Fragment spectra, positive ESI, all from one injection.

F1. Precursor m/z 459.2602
(126.0550,7%) C6H8NO2+
(129.1023,5%)
(136.0758,5%) C8H10NO+
(169.1336,73%) C9H17N2O+
(170.1370,4%)
(195.1130,4%)
(197.1285,61%) C10H17N2O2+
(198.1318,4%)
(249.1597,4%)
(263.1392,52%) C14H19N2O3+
(264.1425,6%)
(360.1919,100%) C19H26N3O4+
(361.1952,16%)
(459.2599,5%) C24H35N4O5+ precursor
-> Ion C24H35N4O5+, likely [M+H]+ of C24H34N4O5; structure open. Likely class: Polypeptides. It comes off at 2.7 min.
Ranked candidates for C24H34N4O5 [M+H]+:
CC(C)C(N)C(=O)N1CCCC1C(=O)N1CCCC1C(=O)NC(Cc1ccccc1)C(=O)O (in silico) (23%)
none of these (77%)

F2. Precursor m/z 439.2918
(126.0549,7%) C6H8NO2+
(183.1491,57%) C10H19N2O+
(184.1525,4%)
(195.1127,3%)
(211.1440,52%) C11H19N2O2+
(212.1475,4%)
(229.1546,47%) C11H21N2O3+
(230.1582,3%)
(326.2074,100%) C16H28N3O4+
(327.2107,11%)
(439.2913,6%) C22H39N4O5+ precursor
-> Ion C22H39N4O5+, likely [M+H]+ of C22H38N4O5; structure open. Likely class: Polypeptides. It comes off at 2.8 min.
Ranked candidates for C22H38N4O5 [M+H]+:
CC(C)CC(N)C(=O)N1CCCC1C(=O)N1CCCC1C(=O)NC(CC(C)C)C(=O)O (9%)
CCC(C)C(N)C(=O)N1CCCC1C(=O)N1CCCC1C(=O)NC(CC(C)C)C(=O)O (in silico) (7%)
CCC(C)C(NC(=O)C1CCCN1C(=O)C1CCCN1C(=O)C(N)CC(C)C)C(=O)O (in silico) (4%)
CCC(C)C(N)C(=O)N1CCCC1C(=O)N1CCCC1C(=O)NC(C(=O)O)C(C)CC (in silico) (4%)
none of these (76%)

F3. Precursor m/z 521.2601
(102.0550,8%) C4H8NO2+
(133.0859,32%) C6H13O3+
(136.0757,36%) C8H10NO+
(197.1285,11%) C10H17N2O2+
(199.1076,21%) C9H15N2O3+
(227.1027,80%) C10H15N2O4+
(233.1286,54%) C13H17N2O2+
(243.1341,35%) C11H19N2O4+
(261.1235,45%) C14H17N2O3+
(263.1392,49%) C14H19N2O3+
(358.1974,100%) C16H28N3O6+
(359.2009,12%)
(390.1662,22%) C19H24N3O6+
(521.2607,26%) C25H37N4O8+ precursor
-> Ion C25H37N4O8+, likely [M+H]+ of C25H36N4O8; structure open. It comes off at 2.8 min.

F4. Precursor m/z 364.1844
(110.0713,2%) C5H8N3+
(114.0914,11%) C6H12NO+
(120.0807,4%) C8H10N+
(143.1179,4%) C7H15N2O+
(152.0566,5%)
(154.0839,18%) C6H13NNaO2+
(205.0950,5%) C9H14N2NaO2+
(223.1077,2%) C11H15N2O3+
(233.0898,15%) C10H14N2NaO3+
(251.1003,32%) C10H16N2NaO4+
(251.1369,7%) C11H20N2NaO3+
(261.1597,6%) C15H21N2O2+
(265.1167,4%) C11H18N2NaO4+
(364.1845,100%) C16H27N3NaO5+ precursor
-> Ion C16H27N3NaO5+, likely [M+Na]+ of C16H27N3O5; structure open. It comes off at 2.8 min.

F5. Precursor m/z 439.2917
(126.0549,7%) C6H8NO2+
(183.1492,55%) C10H19N2O+
(184.1525,4%)
(195.1127,2%)
(211.1441,52%) C11H19N2O2+
(212.1476,4%)
(229.1547,44%) C11H21N2O3+
(230.1583,3%)
(326.2075,100%) C16H28N3O4+
(327.2108,12%)
(439.2914,7%) C22H39N4O5+ precursor
-> Ion C22H39N4O5+, likely [M+H]+ of C22H38N4O5; structure open. Likely class: Polypeptides. It comes off at 2.8 min.
Ranked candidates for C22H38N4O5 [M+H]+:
CC(C)CC(N)C(=O)N1CCCC1C(=O)N1CCCC1C(=O)NC(CC(C)C)C(=O)O (9%)
CCC(C)C(N)C(=O)N1CCCC1C(=O)N1CCCC1C(=O)NC(CC(C)C)C(=O)O (in silico) (7%)
CCC(C)C(NC(=O)C1CCCN1C(=O)C1CCCN1C(=O)C(N)CC(C)C)C(=O)O (in silico) (4%)
CCC(C)C(N)C(=O)N1CCCC1C(=O)N1CCCC1C(=O)NC(C(=O)O)C(C)CC (in silico) (4%)
none of these (76%)

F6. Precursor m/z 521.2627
(129.1023,17%)
(136.0757,47%) C8H10NO+
(199.1077,26%) C9H15N2O3+
(227.1028,88%) C10H15N2O4+
(233.1286,57%) C13H17N2O2+
(243.1343,33%) C11H19N2O4+
(247.1555,22%) C13H19N4O+
(261.0872,26%) C13H13N2O4+
(261.1236,44%) C14H17N2O3+
(293.1609,44%)
(358.1975,100%) C16H28N3O6+
(390.1660,23%) C19H24N3O6+
(477.2823,55%)
(521.2639,46%) C25H37N4O8+ precursor
-> Ion C25H37N4O8+, likely [M+H]+ of C25H36N4O8; structure open. It comes off at 2.9 min.

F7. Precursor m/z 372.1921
(120.0807,5%) C8H10N+
(128.0705,21%) C6H10NO2+
(129.1023,3%)
(132.0808,27%) C9H10N+
(201.1385,100%) C13H17N2+
(202.1419,9%)
(213.1236,6%) C10H17N2O3+
(215.1389,3%)
(229.1337,50%) C14H17N2O+
(230.1378,4%)
(257.1285,60%) C15H17N2O2+
(258.1316,7%)
(275.1391,25%) C15H19N2O3+
(372.1911,9%) C20H26N3O4+ precursor
-> Ion C20H26N3O4+, likely [M+H]+ of C20H25N3O4; structure open. Likely class: Carboxylic acids and derivatives. It comes off at 2.9 min.

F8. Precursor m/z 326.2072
(126.0549,5%) C6H8NO2+
(195.0620,8%)
(195.1129,7%) C10H15N2O2+
(204.0113,10%)
(205.0151,22%)
(206.0072,11%)
(222.0218,4%)
(223.0256,10%)
(229.1548,100%) C11H21N2O3+
(230.1584,6%)
(269.0312,7%)
(280.0464,6%)
(309.1445,8%)
(326.2074,56%) C16H28N3O4+ precursor
-> Ion C16H28N3O4+, likely [M+H]+ of C16H27N3O4; structure open. It comes off at 2.9 min.

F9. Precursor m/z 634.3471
(129.1021,12%)
(183.1492,79%) C10H19N2O+
(211.1442,100%) C11H19N2O2+
(215.1392,12%) C10H19N2O3+
(229.1547,16%) C11H21N2O3+
(243.1342,22%) C11H19N2O4+
(293.1133,47%) C14H17N2O5+
(311.1239,13%) C14H19N2O6+
(324.2282,17%) C17H30N3O3+
(340.1868,55%) C16H26N3O5+
(453.2707,26%) C22H37N4O6+
(521.2605,46%) C25H37N4O8+
(522.2623,12%)
(634.3469,26%) C31H48N5O9+ precursor
-> Ion C31H48N5O9+, likely [M+H]+ of C31H47N5O9; structure open. It comes off at 2.9 min.

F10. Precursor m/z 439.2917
(126.0549,7%) C6H8NO2+
(183.1492,56%) C10H19N2O+
(184.1526,4%)
(195.1127,2%)
(211.1441,53%) C11H19N2O2+
(212.1476,4%)
(229.1547,45%) C11H21N2O3+
(230.1584,3%)
(326.2075,100%) C16H28N3O4+
(327.2108,13%)
(439.2914,6%) C22H39N4O5+ precursor
-> Ion C22H39N4O5+, likely [M+H]+ of C22H38N4O5; structure open. Likely class: Polypeptides. It comes off at 2.9 min.
Ranked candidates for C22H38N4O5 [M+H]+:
CC(C)CC(N)C(=O)N1CCCC1C(=O)N1CCCC1C(=O)NC(CC(C)C)C(=O)O (9%)
CCC(C)C(N)C(=O)N1CCCC1C(=O)N1CCCC1C(=O)NC(CC(C)C)C(=O)O (in silico) (7%)
CCC(C)C(NC(=O)C1CCCN1C(=O)C1CCCN1C(=O)C(N)CC(C)C)C(=O)O (in silico) (4%)
CCC(C)C(N)C(=O)N1CCCC1C(=O)N1CCCC1C(=O)NC(C(=O)O)C(C)CC (in silico) (4%)
none of these (76%)

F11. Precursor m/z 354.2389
(167.1544,100%) C10H19N2+
(168.1578,7%)
(195.1493,64%) C11H19N2O+
(196.1526,3%)
(201.1234,10%) C9H17N2O3+
(209.1651,2%)
(223.1443,80%) C12H19N2O2+
(224.1481,7%)
(229.1547,2%)
(241.1549,2%)
(257.1861,40%) C13H25N2O3+
(258.1899,3%)
(354.2390,34%) C18H32N3O4+ precursor
-> Ion C18H32N3O4+, likely [M+H]+ of C18H31N3O4; structure open. Likely class: Carboxylic acids and derivatives. It comes off at 3.0 min.

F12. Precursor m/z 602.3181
(120.0808,20%) C8H10N+
(126.0550,10%) C6H8NO2+
(129.1022,9%)
(217.1335,16%) C13H17N2O+
(233.1653,12%) C14H21N2O+
(245.1286,31%) C14H17N2O2+
(261.1447,17%) C11H21N2O5+
(261.1599,10%) C15H21N2O2+
(342.1814,21%) C19H24N3O3+
(358.2137,11%) C20H28N3O3+
(427.2710,17%)
(455.2659,16%)
(505.2656,23%) C25H37N4O7+
(602.3187,100%) C30H44N5O8+ precursor
-> Ion C30H44N5O8+, likely [M+H]+ of C30H43N5O8; structure open. Likely class: Polypeptides. It comes off at 3.0 min.

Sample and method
Organism: Pseudomonas sp. OV341
Mass spectrometer: Q Exactive
Material: culture supernatant
Strain: Pseudomonas sp. OV341
Medium: R2A
Extract: methanol-water (1:1)
Method: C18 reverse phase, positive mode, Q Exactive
Data set: Populus trees 153 microbial isolates
